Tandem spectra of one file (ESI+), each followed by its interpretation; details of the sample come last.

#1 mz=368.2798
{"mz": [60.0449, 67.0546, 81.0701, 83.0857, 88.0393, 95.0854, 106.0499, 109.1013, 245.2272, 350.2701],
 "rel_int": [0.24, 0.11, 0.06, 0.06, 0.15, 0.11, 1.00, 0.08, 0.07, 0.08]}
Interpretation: Ion formula C21H38NO4+; adduct and structure open. Likely class: Carboxylic acids and derivatives. (p = 1.00). Retention time: 6.9 min.
Peak assignments: m/z 60.0449 C2H6NO+; m/z 67.0546 C5H7+; m/z 81.0701 C6H9+; m/z 83.0857 C6H11+; m/z 88.0393 C3H6NO2+; m/z 95.0854 C7H11+; m/z 106.0499 C3H8NO3+; m/z 109.1013 C8H13+; m/z 245.2272 C18H29+

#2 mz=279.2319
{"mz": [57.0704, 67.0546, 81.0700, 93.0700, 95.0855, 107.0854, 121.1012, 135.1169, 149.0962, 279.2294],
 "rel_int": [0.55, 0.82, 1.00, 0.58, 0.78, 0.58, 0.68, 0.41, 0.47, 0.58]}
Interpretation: Not annotated. Retention time: 6.7 min.

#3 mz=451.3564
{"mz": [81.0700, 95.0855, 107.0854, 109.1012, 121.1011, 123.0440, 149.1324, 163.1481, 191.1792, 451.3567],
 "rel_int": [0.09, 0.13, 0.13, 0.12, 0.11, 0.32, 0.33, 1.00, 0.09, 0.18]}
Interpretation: Ion formula C31H47O2+; adduct and structure open. Likely class: Prenol lipids. (p = 0.99). Retention time: 6.7 min.
Peak assignments: m/z 81.0700 C6H9+; m/z 95.0855 C7H11+; m/z 107.0854 C8H11+; m/z 109.1012 C8H13+; m/z 121.1011 C9H13+; m/z 123.0440 C7H7O2+; m/z 149.1324 C11H17+; m/z 163.1481 C12H19+; m/z 191.1792 C14H23+; m/z 451.3567 C31H47O2+ precursor
Possible structures (probability): CC(C)=CCCC(C)=CCCC(C)=CCCC(C)=CCCC(C)(O)CCc1cccc(O)c1O as [M+H-H2O]+ 5%; coscinoquinol, (rel)-, CC(=CCc1cc(O)ccc1O)CCCC(C)=CCC1C(C)=CCC2C(C)(C)CCCC12C as [M+H]+ 5%; CC(=CCc1cc(O)ccc1O)CCCC(C)C(O)CC1C(C)=CCC2C(C)(C)CCCC12C as [M+H-H2O]+ 5%; CC(C)=CCCC(C)=CCCC(C)=CCCC(C)=CCCC1(C)CCc2cc(O)ccc2O1 as [M+H]+ 4%; none of these 81%

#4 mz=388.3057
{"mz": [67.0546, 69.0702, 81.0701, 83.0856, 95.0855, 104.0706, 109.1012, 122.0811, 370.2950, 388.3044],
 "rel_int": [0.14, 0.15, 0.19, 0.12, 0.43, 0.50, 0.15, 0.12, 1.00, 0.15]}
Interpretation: Ion formula C21H42NO5+; adduct and structure open. (p = 1.00). Retention time: 6.9 min.
Peak assignments: m/z 67.0546 C5H7+; m/z 69.0702 C5H9+; m/z 81.0701 C6H9+; m/z 83.0856 C6H11+; m/z 95.0855 C7H11+; m/z 104.0706 C4H10NO2+; m/z 109.1012 C8H13+; m/z 122.0811 C4H12NO3+; m/z 370.2950 C21H40NO4+ (loss of H2O); m/z 388.3044 C21H42NO5+ precursor

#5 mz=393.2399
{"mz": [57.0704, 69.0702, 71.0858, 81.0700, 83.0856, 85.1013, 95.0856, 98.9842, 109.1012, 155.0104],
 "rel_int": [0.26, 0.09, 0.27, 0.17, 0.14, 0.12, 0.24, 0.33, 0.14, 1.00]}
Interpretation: Ion formula C19H38O6P+; adduct and structure open. Likely class: Glycerophospholipids. (p = 1.00). Retention time: 7.0 min.
Peak assignments: m/z 57.0704 C4H9+; m/z 69.0702 C5H9+; m/z 71.0858 C5H11+; m/z 81.0700 C6H9+; m/z 83.0856 C6H11+; m/z 85.1013 C6H13+; m/z 95.0856 C7H11+; m/z 98.9842 H4O4P+; m/z 109.1012 C8H13+; m/z 155.0104 C3H8O5P+
Possible structures for C19H37O6P [M+H]+ (probability): CPA(16:0/0:0), CCCCCCCCCCCCCCCC(=O)OCC1COP(=O)(O)O1 30%; none of these 70%

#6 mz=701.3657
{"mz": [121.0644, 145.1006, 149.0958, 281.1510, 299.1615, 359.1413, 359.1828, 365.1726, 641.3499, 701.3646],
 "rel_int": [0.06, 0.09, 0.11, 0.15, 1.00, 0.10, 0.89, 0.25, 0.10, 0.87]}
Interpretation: No annotation. Retention time: 6.1 min.

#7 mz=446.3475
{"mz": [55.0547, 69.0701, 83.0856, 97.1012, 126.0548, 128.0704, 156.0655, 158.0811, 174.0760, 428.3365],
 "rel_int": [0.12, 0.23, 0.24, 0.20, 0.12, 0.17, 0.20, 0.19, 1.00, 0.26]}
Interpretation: Ion formula probably C24H48NO6+. This ion alone may not settle the call. (p = 0.82). Retention time: 7.2 min.
Peak assignments: m/z 55.0547 C4H7+; m/z 69.0701 C5H9+; m/z 83.0856 C6H11+; m/z 97.1012 C7H13+; m/z 126.0548 C6H8NO2+; m/z 128.0704 C6H10NO2+; m/z 156.0655 C7H10NO3+; m/z 158.0811 C7H12NO3+; m/z 174.0760 C7H12NO4+; m/z 428.3365 C24H46NO5+ (loss of H2O)

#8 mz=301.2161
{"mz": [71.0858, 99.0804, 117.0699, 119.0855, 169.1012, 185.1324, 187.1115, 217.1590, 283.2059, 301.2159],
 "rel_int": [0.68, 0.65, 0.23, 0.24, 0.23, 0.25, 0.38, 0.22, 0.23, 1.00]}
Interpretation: Ion formula C20H29O2+; adduct and structure open. (p = 0.99). Retention time: 6.6 min.
Peak assignments: m/z 71.0858 C5H11+; m/z 99.0804 C6H11O+; m/z 117.0699 C9H9+; m/z 119.0855 C9H11+; m/z 169.1012 C13H13+; m/z 185.1324 C14H17+; m/z 187.1115 C13H15O+; m/z 217.1590 C15H21O+ (loss of C5H8O); m/z 283.2059 C20H27O+ (loss of H2O); m/z 301.2159 C20H29O2+ precursor

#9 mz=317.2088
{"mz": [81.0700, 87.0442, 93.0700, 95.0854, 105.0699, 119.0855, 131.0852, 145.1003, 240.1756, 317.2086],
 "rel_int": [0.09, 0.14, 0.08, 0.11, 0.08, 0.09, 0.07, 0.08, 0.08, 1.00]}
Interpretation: Ion formula C18H30NaO3+; adduct and structure open. This ion alone may not settle the call. (p = 0.98). Retention time: 7.0 min.
Peak assignments: m/z 81.0700 C6H9+; m/z 87.0442 C4H7O2+; m/z 93.0700 C7H9+; m/z 95.0854 C7H11+; m/z 105.0699 C8H9+; m/z 119.0855 C9H11+; m/z 131.0852 C10H11+; m/z 145.1003 C11H13+; m/z 317.2086 C18H30NaO3+ precursor

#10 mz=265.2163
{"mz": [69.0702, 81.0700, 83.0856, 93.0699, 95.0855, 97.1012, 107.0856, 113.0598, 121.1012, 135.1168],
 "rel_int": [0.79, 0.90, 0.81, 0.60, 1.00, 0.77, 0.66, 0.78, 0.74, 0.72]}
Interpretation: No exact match. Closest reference: FA 16:1 ([M+H-H2O]+ 237.2213), shifted by +27.9949 (+CO). Ion formula C17H29O2+. The formula is firmer than the structure. Retention time: 7.0 min.
Peak assignments: m/z 69.0702 C5H9+; m/z 81.0700 C6H9+; m/z 83.0856 C6H11+; m/z 93.0699 C7H9+; m/z 95.0855 C7H11+; m/z 97.1012 C7H13+; m/z 107.0856 C8H11+; m/z 113.0598 C6H9O2+; m/z 121.1012 C9H13+; m/z 135.1168 C10H15+

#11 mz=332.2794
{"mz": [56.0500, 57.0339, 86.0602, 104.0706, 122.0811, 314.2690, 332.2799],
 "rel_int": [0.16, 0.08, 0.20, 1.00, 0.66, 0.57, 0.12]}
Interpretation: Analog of Thr-C14:0 (CCCCCCCCCCCCCC(=O)NC(C(=O)O)C(C)O); mass difference +2.0157, +H2. Formula C18H37NO4, [M+H]+. The scaffold is a hypothesis. Retention time: 6.3 min.
Peak assignments: m/z 56.0500 C3H6N+; m/z 86.0602 C4H8NO+; m/z 104.0706 C4H10NO2+; m/z 122.0811 C4H12NO3+; m/z 314.2690 C18H36NO3+ (loss of H2O); m/z 332.2799 C18H38NO4+ precursor

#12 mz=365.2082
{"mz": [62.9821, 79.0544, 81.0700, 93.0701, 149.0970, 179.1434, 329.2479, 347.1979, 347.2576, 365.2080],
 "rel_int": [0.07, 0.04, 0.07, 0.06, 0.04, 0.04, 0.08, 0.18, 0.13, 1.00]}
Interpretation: Ion formula C22H30NaO3+; adduct and structure open. This ion alone may not settle the call. (p = 0.93). Retention time: 6.3 min.
Peak assignments: m/z 79.0544 C6H7+; m/z 81.0700 C6H9+; m/z 93.0701 C7H9+; m/z 149.0970 C10H13O+; m/z 179.1434 C12H19O+; m/z 347.1979 C22H28NaO2+ (loss of H2O); m/z 365.2080 C22H30NaO3+ precursor

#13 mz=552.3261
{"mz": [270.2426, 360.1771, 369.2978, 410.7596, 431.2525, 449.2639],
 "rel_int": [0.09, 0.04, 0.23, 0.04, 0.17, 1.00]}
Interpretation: Not annotated. Retention time: 6.1 min.

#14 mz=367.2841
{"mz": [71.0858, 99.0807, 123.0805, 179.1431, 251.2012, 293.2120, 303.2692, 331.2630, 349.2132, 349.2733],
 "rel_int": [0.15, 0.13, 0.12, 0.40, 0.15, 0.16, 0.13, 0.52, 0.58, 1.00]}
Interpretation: C22H39O4+; most likely C22H38O4 as [M+H]+. No structure assigned. (p = 0.91). Retention time: 6.4 min.
Peak assignments: m/z 71.0858 C5H11+; m/z 99.0807 C6H11O+; m/z 123.0805 C8H11O+; m/z 179.1431 C12H19O+; m/z 251.2012 C16H27O2+; m/z 293.2120 C18H29O3+ (loss of C4H10O); m/z 303.2692 C21H35O+ (loss of CH2O2 + H2O); m/z 331.2630 C22H35O2+ (loss of 2 H2O); m/z 349.2733 C22H37O3+ (loss of H2O)

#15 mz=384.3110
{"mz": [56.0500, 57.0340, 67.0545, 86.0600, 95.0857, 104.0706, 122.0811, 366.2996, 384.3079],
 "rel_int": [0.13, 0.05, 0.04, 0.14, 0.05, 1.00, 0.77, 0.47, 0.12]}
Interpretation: Ion formula C22H42NO4+; adduct and structure open. Likely class: Fatty Acyls. (p = 1.00). Retention time: 7.0 min.
Peak assignments: m/z 56.0500 C3H6N+; m/z 57.0340 C3H5O+; m/z 67.0545 C5H7+; m/z 86.0600 C4H8NO+; m/z 95.0857 C7H11+; m/z 104.0706 C4H10NO2+; m/z 122.0811 C4H12NO3+; m/z 366.2996 C22H40NO3+ (loss of H2O); m/z 384.3079 C22H42NO4+ precursor

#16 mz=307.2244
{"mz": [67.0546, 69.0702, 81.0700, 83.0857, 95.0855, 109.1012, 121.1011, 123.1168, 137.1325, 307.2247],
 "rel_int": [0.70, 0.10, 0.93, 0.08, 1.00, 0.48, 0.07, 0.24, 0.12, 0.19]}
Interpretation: Ion formula C17H32NaO3+; adduct and structure open. This ion alone may not settle the call. (p = 0.94). Retention time: 6.9 min.
Peak assignments: m/z 67.0546 C5H7+; m/z 69.0702 C5H9+; m/z 81.0700 C6H9+; m/z 83.0857 C6H11+; m/z 95.0855 C7H11+; m/z 109.1012 C8H13+; m/z 121.1011 C9H13+; m/z 123.1168 C9H15+; m/z 137.1325 C10H17+; m/z 307.2247 C17H32NaO3+ precursor

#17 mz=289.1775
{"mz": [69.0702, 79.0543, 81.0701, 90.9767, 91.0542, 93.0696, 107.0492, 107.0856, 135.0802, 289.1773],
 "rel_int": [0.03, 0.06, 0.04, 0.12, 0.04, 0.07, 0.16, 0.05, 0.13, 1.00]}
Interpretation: Ion formula C16H26NaO3+; adduct and structure open. This ion alone may not settle the call. (p = 0.97). Retention time: 6.0 min.
Peak assignments: m/z 69.0702 C5H9+; m/z 79.0543 C6H7+; m/z 81.0701 C6H9+; m/z 91.0542 C7H7+; m/z 93.0696 C7H9+; m/z 107.0492 C7H7O+; m/z 107.0856 C8H11+; m/z 135.0802 C9H11O+; m/z 289.1773 C16H26NaO3+ precursor

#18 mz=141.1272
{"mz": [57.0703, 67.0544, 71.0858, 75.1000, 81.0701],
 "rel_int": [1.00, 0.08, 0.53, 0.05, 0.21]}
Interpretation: Ion formula C9H17O+; adduct and structure open. (p = 1.00). Retention time: 6.8 min.
Peak assignments: m/z 57.0703 C4H9+ (loss of C5H8O); m/z 67.0544 C5H7+ (loss of C4H10O); m/z 71.0858 C5H11+ (loss of C4H6O); m/z 81.0701 C6H9+ (loss of C3H8O)

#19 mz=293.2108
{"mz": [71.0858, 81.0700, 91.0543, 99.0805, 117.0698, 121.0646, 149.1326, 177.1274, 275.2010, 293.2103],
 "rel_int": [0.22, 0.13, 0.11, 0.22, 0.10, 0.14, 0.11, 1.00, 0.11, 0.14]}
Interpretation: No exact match. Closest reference: FA 18:3;O ([M+H]+ 295.2268), shifted by -2.0157 (-H2). Ion C18H29O3+, neutral C18H28O3. Suggests two fewer hydrogens (one more ring or double bond). The formula is firmer than the structure. Retention time: 6.3 min.
Peak assignments: m/z 71.0858 C5H11+; m/z 81.0700 C6H9+; m/z 91.0543 C7H7+; m/z 99.0805 C6H11O+; m/z 117.0698 C9H9+; m/z 149.1326 C11H17+; m/z 177.1274 C12H17O+; m/z 275.2010 C18H27O2+ (loss of H2O); m/z 293.2103 C18H29O3+ precursor

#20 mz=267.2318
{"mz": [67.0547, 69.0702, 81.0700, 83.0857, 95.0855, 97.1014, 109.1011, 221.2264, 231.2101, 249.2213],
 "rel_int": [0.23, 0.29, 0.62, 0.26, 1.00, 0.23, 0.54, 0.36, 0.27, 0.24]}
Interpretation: Ion formula C17H31O2+; adduct and structure open. (p = 0.98). Retention time: 6.9 min.
Peak assignments: m/z 67.0547 C5H7+; m/z 69.0702 C5H9+; m/z 81.0700 C6H9+; m/z 83.0857 C6H11+; m/z 95.0855 C7H11+; m/z 97.1014 C7H13+; m/z 109.1011 C8H13+; m/z 221.2264 C16H29+ (loss of CH2O2); m/z 231.2101 C17H27+ (loss of 2 H2O); m/z 249.2213 C17H29O+ (loss of H2O)

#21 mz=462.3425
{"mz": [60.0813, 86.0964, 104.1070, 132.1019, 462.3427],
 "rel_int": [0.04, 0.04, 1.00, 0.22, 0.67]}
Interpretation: Ion formula C24H48NO7+; adduct and structure open. (p = 0.90). Retention time: 6.0 min.
Peak assignments: m/z 60.0813 C3H10N+; m/z 86.0964 C5H12N+; m/z 104.1070 C5H14NO+; m/z 132.1019 C6H14NO2+; m/z 462.3427 C24H48NO7+ precursor

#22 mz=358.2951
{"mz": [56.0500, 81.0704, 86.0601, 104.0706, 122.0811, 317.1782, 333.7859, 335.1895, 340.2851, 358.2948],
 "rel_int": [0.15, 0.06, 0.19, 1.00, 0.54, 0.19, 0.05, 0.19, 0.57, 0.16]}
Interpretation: Ion formula C20H40NO4+; adduct and structure open. (p = 1.00). Retention time: 6.6 min.
Peak assignments: m/z 56.0500 C3H6N+; m/z 81.0704 C6H9+; m/z 86.0601 C4H8NO+; m/z 104.0706 C4H10NO2+; m/z 122.0811 C4H12NO3+; m/z 340.2851 C20H38NO3+ (loss of H2O); m/z 358.2948 C20H40NO4+ precursor

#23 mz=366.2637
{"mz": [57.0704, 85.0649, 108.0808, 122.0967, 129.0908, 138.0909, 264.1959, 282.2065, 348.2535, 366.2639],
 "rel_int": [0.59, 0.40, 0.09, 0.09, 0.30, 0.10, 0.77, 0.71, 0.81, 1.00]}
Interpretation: C21H36NO4+; most likely C21H35NO4 as [M+H]+. No structure assigned. (p = 0.75). Retention time: 6.0 min.
Peak assignments: m/z 57.0704 C4H9+; m/z 85.0649 C5H9O+; m/z 108.0808 C7H10N+; m/z 122.0967 C8H12N+; m/z 129.0908 C7H13O2+; m/z 138.0909 C8H12NO+; m/z 264.1959 C16H26NO2+; m/z 282.2065 C16H28NO3+ (loss of C5H8O); m/z 348.2535 C21H34NO3+ (loss of H2O); m/z 366.2639 C21H36NO4+ precursor

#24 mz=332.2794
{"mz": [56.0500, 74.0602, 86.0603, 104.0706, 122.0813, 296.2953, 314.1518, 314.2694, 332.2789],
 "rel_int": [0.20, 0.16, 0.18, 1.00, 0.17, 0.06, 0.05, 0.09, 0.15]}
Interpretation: C18H38NO4+; most likely C18H37NO4 as [M+H]+. No structure assigned. Likely class: Fatty Acyls. (p = 0.98). Retention time: 5.8 min.
Peak assignments: m/z 56.0500 C3H6N+; m/z 74.0602 C3H8NO+; m/z 86.0603 C4H8NO+; m/z 104.0706 C4H10NO2+; m/z 122.0813 C4H12NO3+; m/z 314.2694 C18H36NO3+ (loss of H2O); m/z 332.2789 C18H38NO4+ precursor
Possible structures for C18H37NO4 [M+H]+ (probability): [bis(2-hydroxyethyl)amino] tetradecanoate, CCCCCCCCCCCCCC(=O)ON(CCO)CCO 42%; CCCCCCCCCCCCCC(=O)OCC(N)(CO)CO (in silico) 5%; none of these 53%

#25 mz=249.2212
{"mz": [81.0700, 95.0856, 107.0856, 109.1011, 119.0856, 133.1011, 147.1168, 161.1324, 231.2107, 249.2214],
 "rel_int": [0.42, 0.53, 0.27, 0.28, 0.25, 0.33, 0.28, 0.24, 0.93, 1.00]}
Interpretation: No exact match. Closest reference: FA 18:2 ([M+H-H2O]+ 263.2369), shifted by -14.0157 (-CH2). Ion formula C17H29O+. Retention time: 6.5 min.
Peak assignments: m/z 81.0700 C6H9+; m/z 95.0856 C7H11+; m/z 107.0856 C8H11+; m/z 109.1011 C8H13+; m/z 119.0856 C9H11+; m/z 133.1011 C10H13+; m/z 147.1168 C11H15+; m/z 161.1324 C12H17+ (loss of C5H12O); m/z 231.2107 C17H27+ (loss of H2O); m/z 249.2214 C17H29O+ precursor

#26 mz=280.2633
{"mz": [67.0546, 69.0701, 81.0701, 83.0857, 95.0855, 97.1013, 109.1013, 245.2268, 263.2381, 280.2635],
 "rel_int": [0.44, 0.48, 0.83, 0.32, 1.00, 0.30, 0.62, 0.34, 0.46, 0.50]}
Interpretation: Ion formula C18H34NO+; adduct and structure open. Likely class: Fatty Acyls. (p = 1.00). Retention time: 6.1 min.
Peak assignments: m/z 67.0546 C5H7+; m/z 69.0701 C5H9+; m/z 81.0701 C6H9+; m/z 83.0857 C6H11+; m/z 95.0855 C7H11+; m/z 97.1013 C7H13+; m/z 109.1013 C8H13+; m/z 245.2268 C18H29+ (loss of H2O + NH3); m/z 280.2635 C18H34NO+ precursor

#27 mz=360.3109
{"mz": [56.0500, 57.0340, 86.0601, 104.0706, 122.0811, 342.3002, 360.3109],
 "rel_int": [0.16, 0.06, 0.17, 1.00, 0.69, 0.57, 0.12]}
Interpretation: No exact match. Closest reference: Thr-C16:0, CCCCCCCCCCCCCCCC(=O)NC(C(=O)O)C(C)O ([M+H]+ 358.2952), shifted by +2.0157 (+H2). Likely C20H41NO4, observed as [M+H]+. Probably two more hydrogens (a reduced form); the site is not known. The formula is firmer than the structure. Retention time: 7.1 min.
Peak assignments: m/z 56.0500 C3H6N+; m/z 86.0601 C4H8NO+; m/z 104.0706 C4H10NO2+; m/z 122.0811 C4H12NO3+; m/z 342.3002 C20H40NO3+ (loss of H2O); m/z 360.3109 C20H42NO4+ precursor

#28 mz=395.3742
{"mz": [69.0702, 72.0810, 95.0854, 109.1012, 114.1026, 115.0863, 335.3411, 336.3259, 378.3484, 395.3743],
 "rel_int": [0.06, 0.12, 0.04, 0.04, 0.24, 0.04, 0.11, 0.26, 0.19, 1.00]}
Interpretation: C23H47N4O+; most likely C23H46N4O as [M+H]+. No structure assigned. Likely class: Fatty Acyls. (p = 0.96). Retention time: 6.8 min.
Peak assignments: m/z 69.0702 C5H9+; m/z 72.0810 C4H10N+; m/z 95.0854 C7H11+; m/z 109.1012 C8H13+; m/z 114.1026 C5H12N3+; m/z 115.0863 C5H11N2O+; m/z 335.3411 C22H43N2+ (loss of CH4N2O); m/z 336.3259 C22H42NO+ (loss of CH5N3); m/z 378.3484 C23H44N3O+ (loss of NH3); m/z 395.3743 C23H47N4O+ precursor

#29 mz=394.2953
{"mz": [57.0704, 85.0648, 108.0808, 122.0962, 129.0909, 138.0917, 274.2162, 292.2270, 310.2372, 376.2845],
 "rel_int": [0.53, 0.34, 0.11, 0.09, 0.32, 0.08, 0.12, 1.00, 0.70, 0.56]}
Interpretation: No confident match or formula. Retention time: 6.7 min.

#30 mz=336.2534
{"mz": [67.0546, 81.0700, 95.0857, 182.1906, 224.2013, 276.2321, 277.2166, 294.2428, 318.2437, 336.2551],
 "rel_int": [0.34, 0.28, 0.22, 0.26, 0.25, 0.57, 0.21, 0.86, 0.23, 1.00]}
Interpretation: Ion formula C20H34NO3+; adduct and structure open. This ion alone may not settle the call. (p = 0.95). Retention time: 5.9 min.
Peak assignments: m/z 67.0546 C5H7+; m/z 81.0700 C6H9+; m/z 95.0857 C7H11+; m/z 182.1906 C12H24N+; m/z 224.2013 C14H26NO+; m/z 276.2321 C18H30NO+ (loss of C2H4O2); m/z 277.2166 C18H29O2+ (loss of C2H5NO); m/z 294.2428 C18H32NO2+ (loss of C2H2O); m/z 318.2437 C20H32NO2+ (loss of H2O); m/z 336.2551 C20H34NO3+ precursor

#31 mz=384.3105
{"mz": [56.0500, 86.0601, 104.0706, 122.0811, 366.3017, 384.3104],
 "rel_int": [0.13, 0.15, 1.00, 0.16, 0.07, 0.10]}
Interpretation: Ion formula C22H42NO4+; adduct and structure open. Likely class: Fatty Acyls. (p = 1.00). Retention time: 6.3 min.
Peak assignments: m/z 56.0500 C3H6N+; m/z 86.0601 C4H8NO+; m/z 104.0706 C4H10NO2+; m/z 122.0811 C4H12NO3+; m/z 384.3104 C22H42NO4+ precursor

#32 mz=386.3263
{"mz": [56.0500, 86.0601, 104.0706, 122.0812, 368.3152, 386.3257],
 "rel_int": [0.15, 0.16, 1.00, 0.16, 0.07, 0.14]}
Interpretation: Ion formula C22H44NO4+; adduct and structure open. Likely class: Fatty Acyls. (p = 1.00). Retention time: 6.6 min.
Peak assignments: m/z 56.0500 C3H6N+; m/z 86.0601 C4H8NO+; m/z 104.0706 C4H10NO2+; m/z 122.0812 C4H12NO3+; m/z 368.3152 C22H42NO3+ (loss of H2O); m/z 386.3257 C22H44NO4+ precursor

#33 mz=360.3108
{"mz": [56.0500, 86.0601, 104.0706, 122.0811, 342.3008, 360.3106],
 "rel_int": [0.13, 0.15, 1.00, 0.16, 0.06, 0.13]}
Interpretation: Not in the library, but it fragments like GABA-C16:0 (CCCCCCCCCCCCCCCC(=O)NCCCC(=O)O) offset by +18.0106 = +H2O. Ion formula C20H42NO4+. The formula is firmer than the structure. Retention time: 6.4 min.
Peak assignments: m/z 86.0601 C4H8NO+; m/z 104.0706 C4H10NO2+; m/z 122.0811 C4H12NO3+; m/z 360.3106 C20H42NO4+ precursor

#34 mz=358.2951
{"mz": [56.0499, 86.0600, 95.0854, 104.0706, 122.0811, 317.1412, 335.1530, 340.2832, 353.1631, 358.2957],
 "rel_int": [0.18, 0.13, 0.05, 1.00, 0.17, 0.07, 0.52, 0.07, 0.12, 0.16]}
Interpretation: Ion formula C20H40NO4+; adduct and structure open. Likely class: Carboxylic acids and derivatives. (p = 0.97). Retention time: 5.9 min.
Peak assignments: m/z 56.0499 C3H6N+; m/z 86.0600 C4H8NO+; m/z 95.0854 C7H11+; m/z 104.0706 C4H10NO2+; m/z 122.0811 C4H12NO3+; m/z 358.2957 C20H40NO4+ precursor

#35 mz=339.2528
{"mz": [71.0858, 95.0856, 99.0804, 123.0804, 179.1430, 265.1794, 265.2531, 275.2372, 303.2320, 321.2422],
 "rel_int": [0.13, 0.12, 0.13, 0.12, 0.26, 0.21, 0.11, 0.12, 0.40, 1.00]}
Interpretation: Level 3: related to FA 18:2;O, with +C2H2O (+42.0106 Da). Likely C20H34O4, observed as [M+H]+. Treat the relationship as a lead only. Retention time: 5.7 min.
Peak assignments: m/z 95.0856 C7H11+; m/z 99.0804 C6H11O+; m/z 123.0804 C8H11O+; m/z 179.1430 C12H19O+; m/z 265.1794 C16H25O3+ (loss of C4H10O); m/z 275.2372 C19H31O+ (loss of CH2O2 + H2O); m/z 303.2320 C20H31O2+ (loss of 2 H2O); m/z 321.2422 C20H33O3+ (loss of H2O)

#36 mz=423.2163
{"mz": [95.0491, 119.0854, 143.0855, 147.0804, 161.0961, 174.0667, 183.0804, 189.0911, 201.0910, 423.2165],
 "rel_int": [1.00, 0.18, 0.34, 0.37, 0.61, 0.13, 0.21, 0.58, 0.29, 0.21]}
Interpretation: Ion formula C26H31O5+; adduct and structure open. (p = 1.00). Retention time: 6.1 min.
Peak assignments: m/z 95.0491 C6H7O+; m/z 119.0854 C9H11+; m/z 143.0855 C11H11+; m/z 147.0804 C10H11O+; m/z 161.0961 C11H13O+; m/z 174.0667 C11H10O2+•; m/z 183.0804 C13H11O+; m/z 189.0911 C12H13O2+; m/z 201.0910 C13H13O2+; m/z 423.2165 C26H31O5+ precursor

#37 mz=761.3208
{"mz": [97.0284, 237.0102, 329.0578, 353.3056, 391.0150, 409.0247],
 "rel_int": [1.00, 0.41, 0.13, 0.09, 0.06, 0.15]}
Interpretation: Not annotated. Retention time: 6.6 min.

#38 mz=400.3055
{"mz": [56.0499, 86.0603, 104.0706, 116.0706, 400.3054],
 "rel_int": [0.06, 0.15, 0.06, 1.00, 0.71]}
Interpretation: C22H42NO5+; most likely C22H41NO5 as [M+H]+. No structure assigned. (p = 0.73). Retention time: 6.2 min.
Peak assignments: m/z 56.0499 C3H6N+; m/z 86.0603 C4H8NO+; m/z 104.0706 C4H10NO2+; m/z 116.0706 C5H10NO2+; m/z 400.3054 C22H42NO5+ precursor
Possible structures for C22H41NO5 [M+H]+ (probability): 2-(hexadecanoylamino)-5-methoxy-5-oxopentanoic acid, CCCCCCCCCCCCCCCC(=O)NC(CCC(=O)OC)C(=O)O 9%; none of these 91%

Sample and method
Source given for the study: environmental samples
MS platform: Q Exactive
Study design: Environmental samples from many habitats (soil, sediment, water, plants, animals) contributed to the Earth Microbiome Project were profiled by untargeted LC-MS/MS. The design is a cross-habitat survey without a single intervention; blanks and QC mixes are included.
Method: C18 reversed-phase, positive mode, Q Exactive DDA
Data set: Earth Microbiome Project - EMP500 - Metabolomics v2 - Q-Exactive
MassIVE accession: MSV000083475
